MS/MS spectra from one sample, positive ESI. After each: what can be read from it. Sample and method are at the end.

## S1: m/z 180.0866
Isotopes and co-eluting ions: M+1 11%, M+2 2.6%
41.041: 6, 45.036: 34, 46.068: 27
55.032: 8, 57.072: 8, 71.063: 15
82.045: 8, 96.059: 8, 110.036: 100 = C4H4N3O+ loss of C3H6N2
122.066: 8, 124.053: 68, 135.032: 76 = C5H3N4O+ loss of C2H7N
137.081: 14, 147.054: 8, 149.049: 10
163.063: 46 = C7H7N4O+ loss of NH3, 165.067: 8, 180.088: 85 = C7H10N5O+ precursor
Annotation: C7H10N5O+; most likely C7H9N5O as [M+H]+. No structure assigned. Estimated probability 0.96. Retention time: 135 s.
Candidates for C7H9N5O [M+H]+, with the chance of each: CN(C)c1nc2nc[nH]c2c(=O)[nH]1, p=0.16; none of these, p=0.84

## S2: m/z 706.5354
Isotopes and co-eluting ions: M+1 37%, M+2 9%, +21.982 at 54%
86.097: 2, 184.074: 100 = C5H15NO4P+, 704.518: 7
706.526: 51
Annotation: phosphatidylcholine; PC 30:0; C38H76NO8P; [M+H]+. Retention time: 135 s.

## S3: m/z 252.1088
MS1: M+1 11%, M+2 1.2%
73.031: 3, 99.046: 2 = C5H7O2+, 117.055: 3 = C5H9O3+
136.065: 100
Annotation: Putatively Deoxyadenosine (C10H13N5O3, [M+H]+): Nc1ncnc2c1ncn2C1CC(O)C(CO)O1 The spectrum does not separate it from 5'-deoxyadenosine (CC1OC(n2cnc3c(N)ncnc32)C(O)C1O). Class: Purine nucleosides. Retention time: 136 s.

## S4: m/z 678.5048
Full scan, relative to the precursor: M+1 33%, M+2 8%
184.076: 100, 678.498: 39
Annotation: C36H73NO8P+; most likely C36H72NO8P as [M+H]+. No structure assigned. Likely class: Glycerophospholipids. Estimated probability 1.00. Retention time: 136 s.

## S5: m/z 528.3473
69.073: 6, 155.011: 6 = C5H3N2O4+, 171.113: 6 = C8H15N2O2+
174.126: 6, 185.172: 6, 228.140: 6 = C15H18NO+
242.145: 12, 256.128: 6 = C6H18N5O6+, 270.173: 6
299.170: 32 = C8H23N6O6+, 313.188: 12, 339.290: 100
341.229: 6, 384.260: 15, 398.243: 9
412.246: 26, 483.325: 12, 511.319: 15
Annotation: Precursor ion composition C24H46N7O6+; no structure assigned. Retention time: 138 s.

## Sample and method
Sample origin: Haliotis discus hannai
Mass spectrometer: ABI Sciex 5600 TripleTOF
Acclimation: 30 °C for 62 days
Method: positive ion mode, HILIC
Material: hepatopancreas
Treatment: 31 °C acute heat for 3 hours
Sample: heat exposure: group H exposure to 31°C for 3hours; chromatography: HILIC; Acquity UPLC BEH Amide (100 x 2.1mm, 1.7µm)
Dataset: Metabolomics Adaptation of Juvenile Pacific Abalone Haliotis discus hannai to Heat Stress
